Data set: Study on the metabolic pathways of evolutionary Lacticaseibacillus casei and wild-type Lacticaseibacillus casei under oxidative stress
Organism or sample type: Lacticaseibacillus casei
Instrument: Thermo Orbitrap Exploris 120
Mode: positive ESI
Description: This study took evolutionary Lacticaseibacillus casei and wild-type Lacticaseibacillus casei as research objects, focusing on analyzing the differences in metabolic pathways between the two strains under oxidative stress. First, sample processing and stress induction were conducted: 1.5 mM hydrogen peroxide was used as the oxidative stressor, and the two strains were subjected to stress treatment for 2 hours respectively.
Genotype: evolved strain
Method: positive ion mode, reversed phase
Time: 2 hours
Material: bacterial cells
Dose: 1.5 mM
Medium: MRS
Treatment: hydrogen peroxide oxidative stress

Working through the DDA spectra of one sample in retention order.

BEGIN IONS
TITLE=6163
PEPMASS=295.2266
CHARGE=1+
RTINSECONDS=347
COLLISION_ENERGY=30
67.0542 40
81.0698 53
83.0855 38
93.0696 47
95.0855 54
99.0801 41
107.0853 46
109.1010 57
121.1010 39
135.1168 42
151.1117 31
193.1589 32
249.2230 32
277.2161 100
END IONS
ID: Ion formula C18H31O3+; adduct and structure open.
Peak assignments: 67.0542 = C5H7+ | 81.0698 = C6H9+ | 83.0855 = C6H11+ | 93.0696 = C7H9+ | 95.0855 = C7H11+ | 99.0801 = C6H11O+ loss of C12H20O2 | 107.0853 = C8H11+ loss of C10H20O3 | 109.1010 = C8H13+ loss of C10H18O3 | 121.1010 = C9H13+ loss of C9H18O3 | 135.1168 = C10H15+ loss of C8H16O3 | 151.1117 = C10H15O+ loss of C8H16O2 | 193.1589 = C13H21O+ loss of C5H10O2 | 277.2161 = C18H29O2+ loss of H2O

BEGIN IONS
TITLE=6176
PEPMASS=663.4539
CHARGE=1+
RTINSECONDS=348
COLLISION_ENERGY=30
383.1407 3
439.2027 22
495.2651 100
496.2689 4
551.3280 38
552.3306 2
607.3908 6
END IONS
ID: [M+H]+ of Tris(2,4-di-tert-butylphenyl)phosphate (C42H63O4P); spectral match. CC(C)(C)c1ccc(OP(=O)(Oc2ccc(C(C)(C)C)cc2C(C)(C)C)Oc2ccc(C(C)(C)C)cc2C(C)(C)C)c(C(C)(C)C)c1. Belongs to Organic acids and derivatives / Organic phosphoric acids and derivatives.
Peak assignments: 383.1407 = C22H24O4P+ | 439.2027 = C26H32O4P+ | 495.2651 = C30H40O4P+ loss of C12H24 | 551.3280 = C34H48O4P+ loss of C8H16 | 607.3908 = C38H56O4P+ loss of C4H8

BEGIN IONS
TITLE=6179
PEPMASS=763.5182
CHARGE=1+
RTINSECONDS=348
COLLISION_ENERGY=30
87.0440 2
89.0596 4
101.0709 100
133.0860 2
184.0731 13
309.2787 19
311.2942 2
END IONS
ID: Unassigned.

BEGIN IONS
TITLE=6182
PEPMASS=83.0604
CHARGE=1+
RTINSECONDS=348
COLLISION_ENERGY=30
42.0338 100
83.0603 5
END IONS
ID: Ion formula C4H7N2+; adduct and structure open.
Peak assignments: 42.0338 = C2H4N+ loss of C2H3N | 83.0603 = C4H7N2+ (precursor)

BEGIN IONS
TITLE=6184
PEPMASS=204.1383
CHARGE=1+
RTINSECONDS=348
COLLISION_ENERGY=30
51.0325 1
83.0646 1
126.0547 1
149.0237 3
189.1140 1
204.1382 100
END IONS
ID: No confident match or formula.
